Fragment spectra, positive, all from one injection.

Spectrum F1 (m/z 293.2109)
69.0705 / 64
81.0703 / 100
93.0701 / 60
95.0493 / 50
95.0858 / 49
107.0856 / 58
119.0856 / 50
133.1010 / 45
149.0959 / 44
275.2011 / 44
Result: FA 18:2;O3, C18H32O5, [M+H-2H2O]+ (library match). The places of the oxygens and of any double bond are not determined. Class: fatty acid. Elutes at 3.2 min.
Fragment ions: 69.0705 C5H9+ | 81.0703 C6H9+ | 93.0701 C7H9+ | 95.0493 C6H7O+ | 95.0858 C7H11+ | 107.0856 C8H11+ | 119.0856 C9H11+ | 149.0959 C10H13O+ | 275.2011 C18H27O2+ (H2O lost)

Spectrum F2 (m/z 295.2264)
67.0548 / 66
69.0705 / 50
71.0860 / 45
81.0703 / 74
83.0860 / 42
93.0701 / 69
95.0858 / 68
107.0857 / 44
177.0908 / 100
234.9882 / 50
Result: C18H31O3+ fits the precursor and fragments; [M+H]+ of C18H30O3. Structure not assigned. Elutes at 3.6 min.
Fragment ions: 67.0548 C5H7+ | 69.0705 C5H9+ | 71.0860 C5H11+ | 81.0703 C6H9+ | 83.0860 C6H11+ | 93.0701 C7H9+ | 95.0858 C7H11+ | 107.0857 C8H11+

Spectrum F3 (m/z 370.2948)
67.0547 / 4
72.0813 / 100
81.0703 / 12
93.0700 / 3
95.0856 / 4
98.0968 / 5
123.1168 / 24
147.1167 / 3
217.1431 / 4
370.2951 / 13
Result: [M+H]+ of Methyl 1,2,2,6,6-pentamethyl-4-piperidinyl sebacate (C21H39NO4); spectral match. COC(=O)CCCCCCCCC(=O)OC1CC(C)(C)N(C)C(C)(C)C1. Elutes at 3.6 min.
Fragment ions: 67.0547 C5H7+ | 72.0813 C4H10N+ | 81.0703 C6H9+ | 93.0700 C7H9+ | 95.0856 C7H11+ | 98.0968 C6H12N+ | 123.1168 C9H15+ | 370.2951 C21H40NO4+ precursor

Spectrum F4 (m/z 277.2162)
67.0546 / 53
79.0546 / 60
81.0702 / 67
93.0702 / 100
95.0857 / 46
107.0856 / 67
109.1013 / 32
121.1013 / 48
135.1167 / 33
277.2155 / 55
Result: Lipid FA 18:4 (C18H28O2, [M+H]+), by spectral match. Double-bond position and branching are not determined. (fatty acid). Elutes at 3.6 min.
Fragment ions: 67.0546 C5H7+ | 79.0546 C6H7+ | 81.0702 C6H9+ | 93.0702 C7H9+ | 95.0857 C7H11+ | 107.0856 C8H11+ | 109.1013 C8H13+ | 135.1167 C10H15+ | 277.2155 C18H29O2+ precursor

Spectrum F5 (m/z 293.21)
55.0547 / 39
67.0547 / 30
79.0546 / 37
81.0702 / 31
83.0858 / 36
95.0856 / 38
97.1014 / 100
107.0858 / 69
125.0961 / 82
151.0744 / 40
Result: FA 18:3;O2, C18H30O4, [M+H-H2O]+ (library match). Compound class: fatty acid. Elutes at 3.6 min.
Fragment ions: 55.0547 C4H7+ | 67.0547 C5H7+ | 79.0546 C6H7+ | 81.0702 C6H9+ | 83.0858 C6H11+ | 95.0856 C7H11+ | 97.1014 C7H13+ | 107.0858 C8H11+ | 125.0961 C8H13O+

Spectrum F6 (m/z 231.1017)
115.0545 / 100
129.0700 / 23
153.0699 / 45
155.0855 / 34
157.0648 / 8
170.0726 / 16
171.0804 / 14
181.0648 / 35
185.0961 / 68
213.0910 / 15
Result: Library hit: Kawain; C14H14O3; [M+H]+; COC1=CC(=O)OC(C=Cc2ccccc2)C1. Class: Phenylpropanoids and polyketides > Kavalactones. Elutes at 4.0 min.
Fragment ions: 115.0545 C9H7+ | 129.0700 C10H9+ | 153.0699 C12H9+ (C2H6O3 lost) | 155.0855 C12H11+ (C2H4O3 lost) | 157.0648 C11H9O+ (C3H6O2 lost) | 170.0726 C12H10O+• | 171.0804 C12H11O+ (C2H4O2 lost) | 181.0648 C13H9O+ (CH6O2 lost) | 185.0961 C13H13O+ (CH2O2 lost) | 213.0910 C14H13O2+ (H2O lost)

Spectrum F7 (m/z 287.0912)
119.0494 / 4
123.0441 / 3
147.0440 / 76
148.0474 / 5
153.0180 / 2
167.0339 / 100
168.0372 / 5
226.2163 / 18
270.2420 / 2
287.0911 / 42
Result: Neutral formula C16H14O5 ([M+H]+); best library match Sakuranetin, SMILES COc1cc(O)c2c(c1)OC(c1ccc(O)cc1)CC2=O. Belongs to Phenylpropanoids and polyketides / Flavonoids. Elutes at 4.1 min.
Fragment ions: 119.0494 C8H7O+ | 123.0441 C7H7O2+ | 147.0440 C9H7O2+ | 167.0339 C8H7O4+ | 287.0911 C16H15O5+ precursor

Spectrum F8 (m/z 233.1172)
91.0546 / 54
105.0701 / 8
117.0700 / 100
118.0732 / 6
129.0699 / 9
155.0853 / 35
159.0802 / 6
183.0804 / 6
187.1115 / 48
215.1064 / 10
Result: Putatively Dihydrokavain (C14H16O3, [M+H]+): C(CC1CC(OC)=CC(=O)O1)c1ccccc1 Regioisomers cannot be ruled out by MS2. Belongs to Phenylpropanoids and polyketides > Kavalactones. Elutes at 4.1 min.
Fragment ions: 91.0546 C7H7+ benzyl/tropylium | 105.0701 C8H9+ | 117.0700 C9H9+ | 129.0699 C10H9+ | 155.0853 C12H11+ (C2H6O3 lost) | 159.0802 C11H11O+ (C3H6O2 lost) | 183.0804 C13H11O+ (CH6O2 lost) | 187.1115 C13H15O+ (CH2O2 lost) | 215.1064 C14H15O2+ (H2O lost)

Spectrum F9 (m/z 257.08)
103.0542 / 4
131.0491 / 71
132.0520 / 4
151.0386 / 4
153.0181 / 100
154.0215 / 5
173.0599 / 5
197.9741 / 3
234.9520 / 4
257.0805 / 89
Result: Putatively Pinocembrin (C15H12O4, [M+H]+): O=C1CC(c2ccccc2)Oc2cc(O)cc(O)c21. (Phenylpropanoids and polyketides > Flavonoids). Elutes at 4.2 min.
Fragment ions: 103.0542 C8H7+ | 131.0491 C9H7O+ | 151.0386 C8H7O3+ | 153.0181 C7H5O4+ | 173.0599 C11H9O2+ (C4H4O2 lost) | 257.0805 C15H13O4+ precursor

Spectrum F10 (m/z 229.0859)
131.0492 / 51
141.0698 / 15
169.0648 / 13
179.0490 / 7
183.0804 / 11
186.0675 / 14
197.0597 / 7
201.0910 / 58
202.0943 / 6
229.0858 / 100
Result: [M+H]+ of Desmethoxyyangonin (C14H12O3); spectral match. c1c(OC)cc(=O)oc1C=Cc1ccccc1 A positional isomer or stereoisomer could give the same spectrum. Belongs to Phenylpropanoids and polyketides > Kavalactones. Elutes at 4.2 min.
Fragment ions: 131.0492 C9H7O+ (C5H6O2 lost) | 141.0698 C11H9+ (C3H4O3 lost) | 169.0648 C12H9O+ (C2H4O2 lost) | 179.0490 C13H7O+ (CH6O2 lost) | 183.0804 C13H11O+ (CH2O2 lost) | 186.0675 C12H10O2+• | 197.0597 C13H9O2+ (CH4O lost) | 201.0910 C13H13O2+ (CO lost) | 229.0858 C14H13O3+ precursor

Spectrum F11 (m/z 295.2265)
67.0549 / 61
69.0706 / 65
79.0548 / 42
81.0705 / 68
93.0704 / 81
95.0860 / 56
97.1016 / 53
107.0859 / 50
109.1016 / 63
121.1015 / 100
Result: [M+H]+ of C18H30O3. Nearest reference: FA 18:3;O; the fit is partial. The places of the oxygens and of any double bond are not determined. (fatty acid). Elutes at 4.2 min.
Fragment ions: 67.0549 C5H7+ | 69.0706 C5H9+ | 79.0548 C6H7+ | 81.0705 C6H9+ | 93.0704 C7H9+ | 95.0860 C7H11+ | 97.1016 C7H13+ | 107.0859 C8H11+ | 109.1016 C8H13+

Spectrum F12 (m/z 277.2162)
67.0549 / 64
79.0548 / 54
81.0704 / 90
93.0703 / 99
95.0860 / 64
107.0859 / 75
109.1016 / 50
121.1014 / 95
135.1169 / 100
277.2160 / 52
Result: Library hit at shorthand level: FA 18:3;O | C18H30O3 | [M+H-H2O]+. The places of the oxygens and of any double bond are not determined. Class: fatty acid. Elutes at 4.3 min.
Fragment ions: 67.0549 C5H7+ | 79.0548 C6H7+ | 81.0704 C6H9+ | 93.0703 C7H9+ | 95.0860 C7H11+ | 107.0859 C8H11+ | 109.1016 C8H13+ | 135.1169 C10H15+ | 277.2160 C18H29O2+ precursor

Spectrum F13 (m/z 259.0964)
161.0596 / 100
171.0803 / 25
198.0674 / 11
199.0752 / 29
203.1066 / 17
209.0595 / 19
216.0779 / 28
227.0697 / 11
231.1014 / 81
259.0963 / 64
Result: [M+H]+ of Yangonin (C15H14O4); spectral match. COc1ccc(C=Cc2cc(OC)cc(=O)o2)cc1. Belongs to Phenylpropanoids and polyketides > Kavalactones. Elutes at 4.5 min.
Fragment ions: 161.0596 C10H9O2+ (C5H6O2 lost) | 171.0803 C12H11O+ (C3H4O3 lost) | 198.0674 C13H10O2+• | 199.0752 C13H11O2+ (C2H4O2 lost) | 203.1066 C13H15O2+ (C2O2 lost) | 209.0595 C14H9O2+ (CH6O2 lost) | 216.0779 C13H12O3+• | 231.1014 C14H15O3+ (CO lost) | 259.0963 C15H15O4+ precursor

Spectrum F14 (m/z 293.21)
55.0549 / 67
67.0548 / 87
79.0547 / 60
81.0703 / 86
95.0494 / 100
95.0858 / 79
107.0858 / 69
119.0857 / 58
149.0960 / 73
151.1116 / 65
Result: FA 18:3;O2, C18H30O4, [M+H-H2O]+ (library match). Only the carbons, unsaturation and extra oxygens of the chain are known. (fatty acid). Elutes at 4.7 min.
Fragment ions: 55.0549 C4H7+ | 67.0548 C5H7+ | 79.0547 C6H7+ | 81.0703 C6H9+ | 95.0494 C6H7O+ | 95.0858 C7H11+ | 107.0858 C8H11+ | 119.0857 C9H11+ | 149.0960 C10H13O+ | 151.1116 C10H15O+

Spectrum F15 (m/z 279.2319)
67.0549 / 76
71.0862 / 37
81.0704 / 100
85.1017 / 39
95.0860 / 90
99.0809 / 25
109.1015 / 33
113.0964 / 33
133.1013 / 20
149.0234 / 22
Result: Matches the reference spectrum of FA 18:2;O: C18H32O3, ion [M+H-H2O]+. Belongs to fatty acid. Elutes at 4.9 min.
Fragment ions: 67.0549 C5H7+ | 71.0862 C5H11+ | 81.0704 C6H9+ | 85.1017 C6H13+ | 95.0860 C7H11+ | 99.0809 C6H11O+ | 109.1015 C8H13+ | 113.0964 C7H13O+

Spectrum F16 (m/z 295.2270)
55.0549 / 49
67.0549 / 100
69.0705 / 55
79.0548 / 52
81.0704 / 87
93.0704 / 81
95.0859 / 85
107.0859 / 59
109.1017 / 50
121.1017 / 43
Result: [M+H]+ of FA 18:3;O, C18H30O3; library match, given at the level the spectrum supports. (fatty acid). Elutes at 4.9 min.
Fragment ions: 55.0549 C4H7+ | 67.0549 C5H7+ | 69.0705 C5H9+ | 79.0548 C6H7+ | 81.0704 C6H9+ | 93.0704 C7H9+ | 95.0859 C7H11+ | 107.0859 C8H11+ | 109.1017 C8H13+

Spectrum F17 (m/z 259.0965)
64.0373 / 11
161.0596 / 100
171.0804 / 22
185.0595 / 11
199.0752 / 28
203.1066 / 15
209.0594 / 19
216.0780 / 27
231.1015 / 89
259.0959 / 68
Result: [M+H]+ of Yangonin (C15H14O4); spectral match. COc1ccc(C=Cc2cc(OC)cc(=O)o2)cc1 A positional isomer or stereoisomer could give the same spectrum. Belongs to Phenylpropanoids and polyketides > Kavalactones. Elutes at 4.9 min.
Fragment ions: 161.0596 C10H9O2+ (C5H6O2 lost) | 171.0804 C12H11O+ (C3H4O3 lost) | 185.0595 C12H9O2+ (C3H6O2 lost) | 199.0752 C13H11O2+ (C2H4O2 lost) | 203.1066 C13H15O2+ (C2O2 lost) | 209.0594 C14H9O2+ (CH6O2 lost) | 216.0780 C13H12O3+• | 231.1015 C14H15O3+ (CO lost) | 259.0959 C15H15O4+ precursor

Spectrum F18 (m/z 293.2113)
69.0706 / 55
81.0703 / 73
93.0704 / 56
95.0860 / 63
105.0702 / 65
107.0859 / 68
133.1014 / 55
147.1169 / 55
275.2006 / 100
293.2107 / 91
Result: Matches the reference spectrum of FA 18:2;O3: C18H32O5, ion [M+H-2H2O]+. Class: fatty acid. Elutes at 5.1 min.
Fragment ions: 69.0706 C5H9+ | 81.0703 C6H9+ | 93.0704 C7H9+ | 95.0860 C7H11+ | 105.0702 C8H9+ | 107.0859 C8H11+ | 147.1169 C11H15+ | 275.2006 C18H27O2+ (H2O lost) | 293.2107 C18H29O3+ precursor

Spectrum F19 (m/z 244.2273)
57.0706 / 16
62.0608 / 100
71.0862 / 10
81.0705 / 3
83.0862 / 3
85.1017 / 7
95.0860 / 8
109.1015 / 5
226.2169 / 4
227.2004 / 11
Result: [M+H]+, C14H29NO2, CCCCCCCCCCCC(=O)NCCO, N-lauroylethanolamine [level 2] Chain, branch and double-bond positions are not determined. Belongs to Organic nitrogen compounds / Organonitrogen compounds. Elutes at 5.1 min.
Fragment ions: 57.0706 C4H9+ | 62.0608 C2H8NO+ | 71.0862 C5H11+ | 81.0705 C6H9+ | 95.0860 C7H11+ | 109.1015 C8H13+ | 226.2169 C14H28NO+ (H2O lost) | 227.2004 C14H27O2+ (NH3 lost)

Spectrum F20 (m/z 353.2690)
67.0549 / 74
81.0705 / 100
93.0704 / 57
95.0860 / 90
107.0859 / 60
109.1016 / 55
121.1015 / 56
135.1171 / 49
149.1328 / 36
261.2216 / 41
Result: [M+H]+ of MG 18:3, C21H36O4; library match, given at the level the spectrum supports. Belongs to monoacylglycerol. Elutes at 5.2 min.
Fragment ions: 67.0549 C5H7+ | 81.0705 C6H9+ | 93.0704 C7H9+ | 95.0860 C7H11+ | 107.0859 C8H11+ | 109.1016 C8H13+ | 135.1171 C10H15+ | 149.1328 C11H17+ | 261.2216 C18H29O+ (C3H8O3 lost)

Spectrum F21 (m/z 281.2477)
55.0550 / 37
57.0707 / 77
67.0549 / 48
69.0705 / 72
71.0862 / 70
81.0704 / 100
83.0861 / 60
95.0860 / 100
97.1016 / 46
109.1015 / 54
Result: [M+H]+ of FA 18:2, C18H32O2; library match, given at the level the spectrum supports. Class: fatty acid. Elutes at 5.4 min.
Fragment ions: 55.0550 C4H7+ | 57.0707 C4H9+ | 67.0549 C5H7+ | 69.0705 C5H9+ | 71.0862 C5H11+ | 81.0704 C6H9+ | 83.0861 C6H11+ | 95.0860 C7H11+ | 97.1016 C7H13+ | 109.1015 C8H13+

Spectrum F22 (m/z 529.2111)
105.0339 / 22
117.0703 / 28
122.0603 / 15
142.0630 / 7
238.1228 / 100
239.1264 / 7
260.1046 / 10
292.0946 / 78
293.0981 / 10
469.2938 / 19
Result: [M+Na]+ of C32H30N2O4. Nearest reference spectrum Asperphenamate, c1(C(=O)NC(Cc2ccccc2)C(=O)OCC(Cc2ccccc2)NC(=O)c2ccccc2)ccccc1; the fit is partial, so an isomer is as likely. (Carboxylic acids and derivatives). Elutes at 5.4 min.
Fragment ions: 105.0339 C7H5O+ | 117.0703 C9H9+ | 122.0603 C7H8NO+ | 238.1228 C16H16NO+ | 260.1046 C16H15NNaO+ | 292.0946 C16H15NNaO3+

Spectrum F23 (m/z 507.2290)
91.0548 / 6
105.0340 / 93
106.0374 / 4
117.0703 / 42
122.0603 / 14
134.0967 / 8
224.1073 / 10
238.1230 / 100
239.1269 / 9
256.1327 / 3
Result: Neutral formula C32H30N2O4 ([M+H]+); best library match Asperphenamate, SMILES O=C(NC(COC(=O)C(Cc1ccccc1)NC(=O)c1ccccc1)Cc1ccccc1)c1ccccc1. Isomers are not excluded. Compound class: Organic acids and derivatives > Carboxylic acids and derivatives. Elutes at 5.4 min.
Fragment ions: 105.0340 C7H5O+ benzoyl | 117.0703 C9H9+ | 122.0603 C7H8NO+ | 134.0967 C9H12N+ | 224.1073 C15H14NO+ | 238.1230 C16H16NO+

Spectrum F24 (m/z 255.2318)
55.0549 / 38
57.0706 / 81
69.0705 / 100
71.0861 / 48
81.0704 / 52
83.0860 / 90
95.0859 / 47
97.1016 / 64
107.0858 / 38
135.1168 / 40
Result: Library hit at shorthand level: FA 16:1 | C16H30O2 | [M+H]+. (fatty acid). Elutes at 5.4 min.
Fragment ions: 55.0549 C4H7+ | 57.0706 C4H9+ | 69.0705 C5H9+ | 71.0861 C5H11+ | 81.0704 C6H9+ | 83.0860 C6H11+ | 95.0859 C7H11+ | 97.1016 C7H13+ | 107.0858 C8H11+ | 135.1168 C10H15+

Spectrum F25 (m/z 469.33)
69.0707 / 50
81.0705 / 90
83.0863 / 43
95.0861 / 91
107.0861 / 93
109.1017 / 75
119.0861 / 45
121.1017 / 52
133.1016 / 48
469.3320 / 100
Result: [M+H]+ of C30H44O4; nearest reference CC1(C(=O)O)CCC2(C)CCC3(C)C(=C2C1)CC(=O)C1C2(C)CCC(=O)C(C)(C)C2CCC13C, or a close isomer. Elutes at 5.6 min.
Fragment ions: 69.0707 C5H9+ | 81.0705 C6H9+ | 95.0861 C7H11+ | 107.0861 C8H11+ | 109.1017 C8H13+ | 119.0861 C9H11+ | 469.3320 C30H45O4+ precursor

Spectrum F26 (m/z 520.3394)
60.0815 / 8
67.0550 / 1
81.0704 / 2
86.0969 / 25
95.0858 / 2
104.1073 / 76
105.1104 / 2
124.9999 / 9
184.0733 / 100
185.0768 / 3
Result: Lipid: LPC 18:2 (C26H50NO7P, [M+H]+). Elutes at 5.7 min.
Fragment ions: 60.0815 C3H10N+ | 86.0969 C5H12N+ | 104.1073 C5H14NO+ | 124.9999 C2H6O4P+ | 184.0733 C5H15NO4P+

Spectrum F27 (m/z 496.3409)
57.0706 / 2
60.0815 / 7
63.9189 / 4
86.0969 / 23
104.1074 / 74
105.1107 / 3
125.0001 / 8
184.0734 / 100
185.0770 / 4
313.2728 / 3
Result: Fragments are those of a lysophosphatidylcholine. Mass fits LPC 16:0, C24H50NO7P, as [M+H]+. Branching and the place of the chain on the backbone are not determined. Elutes at 6.0 min.
Fragment ions: 60.0815 C3H10N+ | 86.0969 C5H12N+ | 104.1074 C5H14NO+ | 125.0001 C2H6O4P+ | 184.0734 C5H15NO4P+

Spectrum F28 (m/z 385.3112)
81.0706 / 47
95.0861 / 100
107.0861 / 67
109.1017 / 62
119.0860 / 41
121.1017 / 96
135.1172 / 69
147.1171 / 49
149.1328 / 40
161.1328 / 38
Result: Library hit: Obeticholic acid; C26H44O4; [M+H-2H2O]+; CCC1C(O)C2C3CCC(C(C)CCC(=O)O)C3(C)CCC2C2(C)CCC(O)CC12. A positional isomer or stereoisomer could give the same spectrum. Compound class: Lipids and lipid-like molecules / Steroids and steroid derivatives. Elutes at 6.1 min.
Fragment ions: 81.0706 C6H9+ | 95.0861 C7H11+ | 107.0861 C8H11+ | 109.1017 C8H13+ | 119.0860 C9H11+ | 135.1172 C10H15+ | 147.1171 C11H15+ | 149.1328 C11H17+ | 161.1328 C12H17+

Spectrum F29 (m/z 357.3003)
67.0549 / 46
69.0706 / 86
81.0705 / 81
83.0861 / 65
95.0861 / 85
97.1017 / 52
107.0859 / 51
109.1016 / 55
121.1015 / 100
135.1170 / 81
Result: C21H40O4, seen as [M+H]+: MG 18:1. Double-bond position and branching are not determined. Belongs to monoacylglycerol. Elutes at 6.1 min.
Fragment ions: 67.0549 C5H7+ | 69.0706 C5H9+ | 81.0705 C6H9+ | 83.0861 C6H11+ | 95.0861 C7H11+ | 97.1017 C7H13+ | 107.0859 C8H11+ | 109.1016 C8H13+ | 135.1170 C10H15+

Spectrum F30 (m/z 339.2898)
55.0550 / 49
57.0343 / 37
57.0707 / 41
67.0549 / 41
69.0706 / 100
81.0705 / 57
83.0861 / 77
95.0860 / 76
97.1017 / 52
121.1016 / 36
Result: MG 18:1, C21H40O4, [M+H-H2O]+ (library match). Compound class: monoacylglycerol. Elutes at 6.1 min.
Fragment ions: 55.0550 C4H7+ | 57.0343 C3H5O+ | 57.0707 C4H9+ | 67.0549 C5H7+ | 69.0706 C5H9+ | 81.0705 C6H9+ | 83.0861 C6H11+ | 95.0860 C7H11+ | 97.1017 C7H13+

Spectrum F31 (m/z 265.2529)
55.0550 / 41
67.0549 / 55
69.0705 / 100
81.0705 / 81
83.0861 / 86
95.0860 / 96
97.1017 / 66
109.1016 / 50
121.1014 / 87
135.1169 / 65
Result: Lipid FA 18:1 (C18H34O2, [M+H-H2O]+), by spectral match. Class: fatty acid. Elutes at 6.1 min.
Fragment ions: 55.0550 C4H7+ | 67.0549 C5H7+ | 69.0705 C5H9+ | 81.0705 C6H9+ | 83.0861 C6H11+ | 95.0860 C7H11+ | 97.1017 C7H13+ | 109.1016 C8H13+ | 135.1169 C10H15+

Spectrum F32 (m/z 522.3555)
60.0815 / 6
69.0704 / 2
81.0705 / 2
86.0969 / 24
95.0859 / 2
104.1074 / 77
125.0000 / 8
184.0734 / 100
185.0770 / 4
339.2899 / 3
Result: Fragments are those of a lysophosphatidylcholine. Mass fits LPC 18:1, C26H52NO7P, as [M+H]+. Elutes at 6.2 min.
Fragment ions: 60.0815 C3H10N+ | 86.0969 C5H12N+ | 104.1074 C5H14NO+ | 125.0000 C2H6O4P+ | 184.0734 C5H15NO4P+

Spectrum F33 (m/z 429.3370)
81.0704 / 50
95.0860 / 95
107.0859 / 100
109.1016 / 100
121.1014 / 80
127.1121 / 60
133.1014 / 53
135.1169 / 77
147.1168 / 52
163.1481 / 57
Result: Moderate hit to Ergosterol peroxide, CC(C)C(C)C=CC(C)C1CCC2C1(C)CCC1C23C=CC2(CC(O)CCC12C)OO3; C28H44O3 as [M+H]+. The formula is firmer than the structure. Compound class: Lipids and lipid-like molecules > Steroids and steroid derivatives. Elutes at 6.2 min.
Fragment ions: 81.0704 C6H9+ | 95.0860 C7H11+ | 107.0859 C8H11+ | 109.1016 C8H13+ | 135.1169 C10H15+ | 147.1168 C11H15+ | 163.1481 C12H19+

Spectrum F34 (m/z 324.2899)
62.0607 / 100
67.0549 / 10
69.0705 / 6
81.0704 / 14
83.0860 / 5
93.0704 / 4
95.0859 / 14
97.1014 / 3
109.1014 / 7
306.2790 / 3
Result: NAE 18:2, C20H37NO2, [M+H]+ (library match). Double-bond position and branching are not determined. Belongs to N-acylethanolamine. Elutes at 6.5 min.
Fragment ions: 62.0607 C2H8NO+ | 67.0549 C5H7+ | 69.0705 C5H9+ | 81.0704 C6H9+ | 83.0860 C6H11+ | 93.0704 C7H9+ | 95.0859 C7H11+ | 97.1014 C7H13+ | 109.1014 C8H13+ | 306.2790 C20H36NO+ (H2O lost)

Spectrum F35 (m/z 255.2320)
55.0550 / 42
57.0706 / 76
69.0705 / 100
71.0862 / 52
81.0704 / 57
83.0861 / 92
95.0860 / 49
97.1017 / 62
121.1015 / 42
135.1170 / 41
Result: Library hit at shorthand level: FA 16:1 | C16H30O2 | [M+H]+. Double-bond position and branching are not determined. Compound class: fatty acid. Elutes at 6.6 min.
Fragment ions: 55.0550 C4H7+ | 57.0706 C4H9+ | 69.0705 C5H9+ | 71.0862 C5H11+ | 81.0704 C6H9+ | 83.0861 C6H11+ | 95.0860 C7H11+ | 97.1017 C7H13+ | 135.1170 C10H15+

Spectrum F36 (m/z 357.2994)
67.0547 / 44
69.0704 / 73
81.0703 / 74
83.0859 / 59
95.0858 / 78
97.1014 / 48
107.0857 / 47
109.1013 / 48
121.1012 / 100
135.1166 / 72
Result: MG 18:1, C21H40O4, [M+H]+ (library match). The chain is known only by its carbons and double bonds. Belongs to monoacylglycerol. Elutes at 6.7 min.
Fragment ions: 67.0547 C5H7+ | 69.0704 C5H9+ | 81.0703 C6H9+ | 83.0859 C6H11+ | 95.0858 C7H11+ | 97.1014 C7H13+ | 107.0857 C8H11+ | 109.1013 C8H13+ | 135.1166 C10H15+

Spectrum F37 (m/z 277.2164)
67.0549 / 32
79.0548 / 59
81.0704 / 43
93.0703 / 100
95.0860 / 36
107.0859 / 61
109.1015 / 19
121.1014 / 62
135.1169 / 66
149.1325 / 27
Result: C18H30O3, seen as [M+H-H2O]+: FA 18:3;O. The places of the oxygens and of any double bond are not determined. Class: fatty acid. Elutes at 6.8 min.
Fragment ions: 67.0549 C5H7+ | 79.0548 C6H7+ | 81.0704 C6H9+ | 93.0703 C7H9+ | 95.0860 C7H11+ | 107.0859 C8H11+ | 109.1015 C8H13+ | 135.1169 C10H15+ | 149.1325 C11H17+

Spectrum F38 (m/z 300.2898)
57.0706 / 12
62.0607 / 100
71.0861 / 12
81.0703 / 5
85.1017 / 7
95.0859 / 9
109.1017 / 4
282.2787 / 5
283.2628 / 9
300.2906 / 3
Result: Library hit: Palmitoylethanolamide; C18H37NO2; [M+H]+; CCCCCCCCCCCCCCCC(=O)NCCO. Lipid shorthand: NAE 16:0. Branching and double-bond position are not determined by this spectrum. (Organic acids and derivatives > Carboximidic acids and derivatives). Elutes at 6.9 min.
Fragment ions: 57.0706 C4H9+ | 62.0607 C2H8NO+ | 71.0861 C5H11+ | 81.0703 C6H9+ | 85.1017 C6H13+ | 95.0859 C7H11+ | 109.1017 C8H13+ | 283.2628 C18H35O2+ (NH3 lost) | 300.2906 C18H38NO2+ precursor

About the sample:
Organism or sample type: Euphorbiaceae
MS platform: Q-Exactive Plus
Preparation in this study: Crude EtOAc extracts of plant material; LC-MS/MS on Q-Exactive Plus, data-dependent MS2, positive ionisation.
Material: plant crude extract
Setting: New Caledonia
Extract: ethyl acetate
Method: Q-Exactive Plus, ddMS2, positive mode
Dataset: New Caledonian Euphorbiaceae part2
